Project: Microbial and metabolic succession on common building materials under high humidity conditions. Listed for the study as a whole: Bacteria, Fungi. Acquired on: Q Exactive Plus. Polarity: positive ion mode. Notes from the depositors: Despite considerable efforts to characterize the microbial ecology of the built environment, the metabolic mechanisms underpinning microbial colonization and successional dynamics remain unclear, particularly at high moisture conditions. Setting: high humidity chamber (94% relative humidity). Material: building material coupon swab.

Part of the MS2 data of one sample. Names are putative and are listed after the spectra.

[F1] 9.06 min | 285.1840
285.184 100 C19H25O2+ (precursor)
225.128 13 C16H17O+ (loss of C3H8O)
239.180 13 C18H23+ (loss of CH2O2)
167.106 13 C10H15O2+
145.101 12 C11H13+
147.080 11 C10H11O+
133.101 11 C10H13+
227.143 11 C16H19O+ (loss of C3H6O)
95.086 10 C7H11+
175.148 9 C13H19+
109.101 9 C8H13+
197.132 5 C15H17+ (loss of C4H8O2)
107.085 5 C8H11+
81.070 5 C6H9+
75.026 5
157.101 5 C12H13+
131.085 5 C10H11+
98.985 4
160.977 4
245.077 4
163.075 4 C10H11O2+
193.122 3 C12H17O2+ (loss of C7H8)
123.080 3 C8H11O+
63.000 3
121.101 3 C9H13+
205.158 3 C14H21O+ (loss of C5H4O)
270.163 3
161.095 3 C11H13O+
[F2] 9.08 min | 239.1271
105.034 100 C7H5O+
163.075 89 C10H11O2+ (loss of C3H8O2)
59.050 45 C3H7O+
103.076 14 C5H11O2+
147.116 7 C11H15+ (loss of C2H4O4)
81.071 6 C6H9+
175.149 5
169.101 5
95.086 5 C7H11+
102.870 4
91.054 4 C7H7+
149.024 4
89.060 4
187.087 3
52.039 3
[F3] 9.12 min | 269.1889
269.190 100 C19H25O+ (precursor)
209.132 79 C16H17+ (loss of C3H8O)
211.148 55 C16H19+ (loss of C3H6O)
251.179 52 C19H23+ (loss of H2O)
195.117 49 C15H15+ (loss of C4H10O)
169.101 39 C13H13+
157.101 36 C12H13+
85.065 30 C5H9O+
131.086 29 C10H11+
171.117 28 C13H15+ (loss of C6H10O)
225.165 27
81.070 27 C6H9+
95.086 25 C7H11+
147.080 23 C10H11O+
183.117 22 C14H15+ (loss of C5H10O)
145.101 21 C11H13+
181.101 13 C14H13+ (loss of C5H12O)
155.085 13 C12H11+
209.098 12
199.112 12 C14H15O+ (loss of C5H10)
123.117 11 C9H15+
199.148 11 C15H19+ (loss of C4H6O)
213.127 11 C15H17O+ (loss of C4H8)
133.102 11 C10H13+
107.086 11 C8H11+
93.070 10 C7H9+
212.151 9
109.101 9 C8H13+
[F4] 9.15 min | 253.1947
211.147 100 C16H19+ (loss of C3H6)
253.194 100 C19H25+ (precursor)
155.085 88 C12H11+ (loss of C7H14)
197.133 42 C15H17+ (loss of C4H8)
183.117 32 C14H15+ (loss of C5H10)
171.116 19 C13H15+ (loss of C6H10)
95.086 19 C7H11+
98.985 17
141.091 14
107.086 12 C8H11+
135.116 11 C10H15+
159.116 11 C12H15+ (loss of C7H10)
109.101 11 C8H13+
81.070 10 C6H9+
133.101 10 C10H13+
101.060 9
119.086 9 C9H11+
189.163 8 C14H21+ (loss of C5H4)
121.101 8 C9H13+
146.083 7
57.070 6 C4H9+
[F5] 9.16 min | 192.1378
192.138 100 C12H18NO+ (precursor)
119.049 98 C8H7O+ (loss of C4H11N)
135.117 15 C10H15+ (loss of C2H3NO)
59.050 12 C3H7O+
120.052 6
107.085 5 C8H11+ (loss of C4H7NO)
119.085 4 C9H11+ (loss of C3H7NO)
100.076 4 C5H10NO+ (loss of C7H8)
93.070 4 C7H9+ (loss of C5H9NO)
[F6] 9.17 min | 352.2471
271.205 100 C19H27O+ (loss of CH7NO3)
253.194 71 C19H25+ (loss of CH9NO4)
201.163 31 C15H21+
299.199 28 C20H27O2+ (loss of 2 H2O + NH3)
211.148 26
109.101 23 C8H13+
243.211 20 C18H27+
317.211 18 C20H29O3+ (loss of H2O + NH3)
107.085 17 C8H11+
147.116 17 C11H15+
197.132 17
159.116 17 C12H15+
95.086 14 C7H11+
133.101 14 C10H13+
272.208 14
123.117 13 C9H15+
199.148 12
173.132 12 C13H17+
289.216 11 C19H29O2+ (loss of CH5NO2)
151.111 11 C10H15O+
121.101 11 C9H13+
93.070 10 C7H9+
149.096 10 C10H13O+
81.070 10 C6H9+
254.198 10
171.116 10 C13H15+
145.101 9 C11H13+
225.164 6 C17H21+
[F7] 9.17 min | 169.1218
93.070 100 C7H9+ (loss of C3H8O2)
128.951 82
107.086 64 C8H11+ (loss of C2H6O2)
133.101 60 C10H13+ (loss of 2 H2O)
81.070 52 C6H9+ (loss of C4H8O2)
123.117 46 C9H15+ (loss of CH2O2)
109.101 37 C8H13+ (loss of C2H4O2)
109.065 30 C7H9O+ (loss of C3H8O)
95.086 14 C7H11+ (loss of C3H6O2)
151.112 13 C10H15O+ (loss of H2O)
105.070 13 C8H9+ (loss of C2H8O2)
111.081 12 C7H11O+ (loss of C3H6O)
95.049 11 C6H7O+ (loss of C4H10O)
169.122 11 C10H17O2+ (precursor)
123.081 10 C8H11O+ (loss of C2H6O)
96.961 10
128.107 9
67.055 9 C5H7+
148.812 8
69.071 8 C5H9+
114.972 8
111.045 7 C6H7O2+ (loss of C4H10)
111.118 6 C8H15+ (loss of C2H2O2)
91.123 5
78.016 5
79.937 5
[F8] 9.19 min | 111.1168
69.070 100 C5H9+ (loss of C3H6)
55.055 33 C4H7+ (loss of C4H8)
88.004 31
93.070 14
97.010 10
56.965 10
83.049 9
67.055 9 C5H7+ (loss of C3H8)
95.049 8
89.003 7
77.039 6
[F9] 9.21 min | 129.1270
69.070 100 C5H9+ (loss of C3H8O)
113.964 81
89.060 64
88.076 61
55.055 60 C4H7+ (loss of C4H10O)
83.086 53 C6H11+ (loss of C2H6O)
71.050 41 C4H7O+ (loss of C4H10)
87.004 32
73.065 31 C4H9O+ (loss of C4H8)
111.081 23
59.050 14 C3H7O+ (loss of C5H10)
57.070 13 C4H9+ (loss of C4H8O)
88.112 12
74.097 11
111.117 11 C8H15+ (loss of H2O)
101.060 9
84.045 9
112.967 9
84.081 8
111.969 7
71.086 7 C5H11+ (loss of C3H6O)
83.050 7
111.044 7
96.010 6
67.055 6 C5H7+ (loss of C3H10O)
86.006 5
93.930 5
[F10] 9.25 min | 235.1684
107.086 100 C8H11+
57.071 36 C4H9+
235.169 35 C15H23O2+ (precursor)
159.065 23
101.060 21 C5H9O2+
133.101 20 C10H13+
85.065 11 C5H9O+
217.195 11
189.163 10 C14H21+ (loss of CH2O2)
217.106 10
105.070 9 C8H9+
218.111 9
111.044 7 C6H7O2+
95.086 7 C7H11+
108.089 6
175.148 6 C13H19+ (loss of C2H4O2)
89.060 5
156.074 5
79.055 5 C6H7+
55.055 5 C4H7+
81.070 4 C6H9+
101.930 4
[F11] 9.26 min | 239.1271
105.034 100 C7H5O+
163.075 68 C10H11O2+ (loss of C3H8O2)
59.050 40 C3H7O+
103.076 13 C5H11O2+
89.060 9 C4H9O2+
197.132 4
81.070 4 C6H9+
119.086 4
153.091 4
183.117 3
95.086 3
147.116 3
149.059 3
164.079 3
[F12] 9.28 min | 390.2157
266.092 100 C15H12N3O2+
254.092 84 C14H12N3O2+
149.023 49
334.153 39 C20H20N3O2+ (loss of C4H8)
69.070 33 C5H9+
322.153 24
321.145 23
267.094 13
253.084 12 C14H11N3O2+•
114.091 11 C6H12NO+
255.096 10
75.027 9
226.098 9
306.125 8 C18H16N3O2+ (loss of C6H12)
95.086 7 C7H11+
169.076 7 C11H9N2+
292.109 4
306.159 4
238.098 3
304.230 3
[F13] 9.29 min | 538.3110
353.303 100 C22H41O3+
354.307 18
95.086 17 C7H11+
81.070 17 C6H9+
69.070 16 C5H9+
121.101 14 C9H13+
83.086 12 C6H11+
97.101 12 C7H13+
109.101 7 C8H13+
299.061 7
107.086 6 C8H11+
135.116 6 C10H15+
149.132 5 C11H17+
67.055 5 C5H7+
149.046 4
55.055 4 C4H7+
455.728 4
300.060 4
251.179 4
139.112 4
508.740 3
177.162 3
[F14] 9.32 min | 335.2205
253.195 100 C19H25+ (loss of CH6O4)
201.163 67 C15H21+
271.205 55 C19H27O+ (loss of CH2O2 + H2O)
171.117 33 C13H15+
147.117 32 C11H15+
254.198 31
335.218 30 C20H31O4+ (precursor)
89.060 27
153.090 26 C9H13O2+
131.085 25 C10H11+
109.101 25 C8H13+
317.209 24
107.086 24 C8H11+
133.101 24 C10H13+
299.200 22 C20H27O2+ (loss of 2 H2O)
95.086 22 C7H11+
197.132 20
211.148 20
159.117 19 C12H15+
145.101 18 C11H13+
288.203 17
199.148 17 C15H19+
121.101 16 C9H13+
93.070 16 C7H9+
243.211 15 C18H27+ (loss of C2H4O4)
173.132 13 C13H17+
123.117 8 C9H15+
119.086 8 C9H11+
[F15] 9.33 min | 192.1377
192.138 100 C12H18NO+ (precursor)
119.049 91 C8H7O+ (loss of C4H11N)
59.050 17 C3H7O+
135.116 4
151.027 3
[F16] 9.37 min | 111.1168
69.070 100 C5H9+ (loss of C3H6)
88.005 27
55.055 26 C4H7+ (loss of C4H8)
93.070 8
67.055 7 C5H7+ (loss of C3H8)
90.023 6
95.049 6
55.019 6
58.938 6
[F17] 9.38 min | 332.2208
241.195 100 C18H25+ (loss of C2H5NO3)
223.063 41
269.189 41 C19H25O+ (loss of CH5NO2)
251.179 24 C19H23+ (loss of CH7NO3)
203.106 24 C13H15O2+
149.060 22 C9H9O2+
287.200 17 C19H27O2+ (loss of CH3NO)
225.043 17
209.132 14
242.198 14
297.184 14 C20H25O2+ (loss of H2O + NH3)
285.184 13 C19H25O2+ (loss of CH5NO)
185.132 12 C14H17+
315.194 11 C20H27O3+ (loss of NH3)
199.148 10 C15H19+
299.062 10
239.179 9 C18H23+ (loss of C2H7NO3)
95.086 8 C7H11+
147.080 8 C10H11O+
224.065 8
253.196 7 C19H25+ (loss of CH5NO3)
109.102 6 C8H13+
267.175 6 C19H23O+ (loss of CH7NO2)
227.144 6 C16H19O+
187.112 6 C13H15O+
197.133 6 C15H17+
270.194 5
81.070 5 C6H9+
[F18] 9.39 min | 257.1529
163.075 100 C10H11O2+ (loss of C7H10)
211.148 91 C16H19+ (loss of CH2O2)
153.018 85
131.049 78 C9H7O+
257.154 44 C17H21O2+ (precursor)
105.034 41 C7H5O+
95.086 34 C7H11+
199.111 30 C14H15O+ (loss of C3H6O)
155.085 26 C12H11+
148.810 25
81.070 23 C6H9+
215.031 23
220.867 23
91.055 23 C7H7+
72.918 22
164.811 20
71.086 19 C5H11+
182.219 18
77.880 17
66.024 17
89.060 16
[F19] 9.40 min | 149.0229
149.023 100 C8H5O3+ (precursor)
121.028 14 C7H5O2+ (loss of CO)
73.065 11
59.050 4
105.034 2 C7H5O+ (loss of CO2)
65.039 2 C5H5+ (loss of C3O3)
93.034 2 C6H5O+ (loss of C2O2)
87.044 1
111.044 1
[F20] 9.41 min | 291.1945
245.189 100 C17H25O+ (loss of CH2O2)
291.195 26 C18H27O3+ (precursor)
133.101 14 C10H13+
227.181 13
246.194 5
109.102 5 C8H13+
231.174 5 C16H23O+ (loss of C2H4O2)
163.111 4 C11H15O+
111.081 4
81.070 4
273.185 4
107.086 4
145.101 4
123.080 4
147.117 3
121.101 3
95.086 3
[F21] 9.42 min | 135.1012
73.065 100 C4H9O+ (loss of C2H6O2)
89.060 20 C4H9O2+ (loss of C2H6O)
59.050 5 C3H7O+ (loss of C3H8O2)
[F22] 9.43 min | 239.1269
105.034 100 C7H5O+
163.075 80 C10H11O2+ (loss of C3H8O2)
59.050 46 C3H7O+
155.085 16 C12H11+ (loss of CH8O4)
103.075 13 C5H11O2+
89.060 7 C4H9O2+
113.964 5
221.131 5
95.086 4 C7H11+
139.987 4
81.070 4
95.050 4
123.080 4
91.054 3

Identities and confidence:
F1 (285.1840): Ion formula C19H25O2+; adduct and structure open.
Ranked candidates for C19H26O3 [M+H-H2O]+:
formestane, CC12CCC3C(CCC4=C(O)C(=O)CCC43C)C1CCC2=O (17%)
CC(C=CC1=C(O)CCCC1(C)C)=CC=CC(C)=CC(=O)O (3%)
other (80%)
F2 (239.1271): Likely formula C13H18O4 ([M+H]+, ion C13H19O4+).
Ranked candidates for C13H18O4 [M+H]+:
2-[2-(2-methoxyethoxy)ethoxy]-1-phenylethanone, COCCOCCOCC(=O)c1ccccc1 (14%)
1-(2-hydroxypropoxy)propan-2-yl benzoate, CC(O)COCC(C)OC(=O)c1ccccc1 (9%)
other (77%)
F3 (269.1889): Ion formula C19H25O+; adduct and structure open.
F4 (253.1947): Ion formula C19H25+; adduct and structure open.
F5 (192.1378): Ion formula C12H18NO+; adduct and structure open.
F6 (352.2471): Likely formula C20H30O4 ([M+NH4]+, ion C20H34NO4+).
Ranked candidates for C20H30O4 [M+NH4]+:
CC12CCC3(C1)C(=O)CC1C(C)(C(=O)O)CCCC1(C)C3C(O)C2 (6%)
CC12CCOC1C1C(=O)CC3C(C)(C(=O)O)CCCC3(C)C1CC2 (5%)
other (89%)
F7 (169.1218): Likely formula C10H16O2 ([M+H]+, ion C10H17O2+).
F8 (111.1168): Ion formula C8H15+; adduct and structure open.
F9 (129.1270): Likely formula C8H16O ([M+H]+, ion C8H17O+).
Ranked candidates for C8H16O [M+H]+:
1-Octen-3-ol, C=CC(O)CCCCC (45%)
CC(C)=CCCC(C)O (5%)
3-Octen-2-ol, CCCCC=CC(C)O (4%)
2-Octen-4-ol, CC=CC(O)CCCC (3%)
other (43%)
F10 (235.1684): Ion formula C15H23O2+; adduct and structure open.
Ranked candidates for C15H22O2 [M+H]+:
Deca-4,6-diyn-1-yl 3-methylbutanoate, CCCC#CC#CCCCOC(=O)CC(C)C (8%)
8-tricyclo[5.2.1.02,6]dec-2(6)-enyl 2-methylbutanoate, CCC(C)C(=O)OC1CC2CC1C1=C2CCC1 (7%)
other (85%)
F11 (239.1271): Likely formula C13H18O4 ([M+H]+, ion C13H19O4+).
Ranked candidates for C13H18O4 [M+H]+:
2-[2-(2-methoxyethoxy)ethoxy]-1-phenylethanone, COCCOCCOCC(=O)c1ccccc1 (14%)
1-(2-hydroxypropoxy)propan-2-yl benzoate, CC(O)COCC(C)OC(=O)c1ccccc1 (9%)
other (77%)
F12 (390.2157): Likely formula C24H27N3O2 ([M+H]+, ion C24H28N3O2+).
Ranked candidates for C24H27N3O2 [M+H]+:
C=CC(C)(C)c1[nH]c2ccc(CC=C(C)C)cc2c1C=c1nc(O)c(=C)[nH]c1=O (8%)
C=CC(C)(C)c1[nH]c2c(CC=C(C)C)cccc2c1C=c1nc(O)c(=C)[nH]c1=O (6%)
C=CC(C)(C)c1[nH]c2cc(CC=C(C)C)ccc2c1C=c1nc(O)c(=C)nc1O (6%)
other (80%)
F13 (538.3110): Ion formula C25H49NO9P+; adduct and structure open. Class: Glycerophospholipids.
F14 (335.2205): Likely formula C20H30O4 ([M+H]+, ion C20H31O4+).
F15 (192.1377): Ion formula C12H18NO+; adduct and structure open.
F16 (111.1168): Ion formula C8H15+; adduct and structure open.
F17 (332.2208): Likely formula C20H26O3 ([M+NH4]+, ion C20H30NO3+).
Ranked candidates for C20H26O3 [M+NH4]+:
CC(C)c1ccc2c(c1)C(=O)C(O)C1C(C)(C=O)CCCC21C (8%)
CC(C)c1ccc2c(c1)C(=O)CC1C(C)(OC=O)CCCC21C (6%)
CC(C)c1ccc2c(c1)C(=O)CC1C(C)(C(=O)O)CCCC21C (5%)
other (81%)
F18 (257.1529): Ion formula C17H21O2+; adduct and structure open.
Ranked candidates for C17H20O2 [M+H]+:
3-phenyladamantane-1-carboxylic acid, O=C(O)C12CC3CC(C1)CC(c1ccccc1)(C3)C2 (13%)
(1-phenyl-2-adamantyl) formate, O=COC1C2CC3CC(C2)CC1(c1ccccc1)C3 (6%)
4-phenyltricyclo[5.2.1.02,6]decane-4-carboxylic acid, O=C(O)C1(c2ccccc2)CC2C3CCC(C3)C2C1 (3%)
other (78%)
F19 (149.0229): Ion formula C8H5O3+; adduct and structure open.
F20 (291.1945): Likely formula C18H26O3 ([M+H]+, ion C18H27O3+).
F21 (135.1012): Ion formula C6H15O3+; adduct and structure open.
F22 (239.1269): Likely formula C13H18O4 ([M+H]+, ion C13H19O4+).
Ranked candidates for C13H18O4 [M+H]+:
2-[2-(2-methoxyethoxy)ethoxy]-1-phenylethanone, COCCOCCOCC(=O)c1ccccc1 (14%)
1-(2-hydroxypropoxy)propan-2-yl benzoate, CC(O)COCC(C)OC(=O)c1ccccc1 (9%)
other (77%)
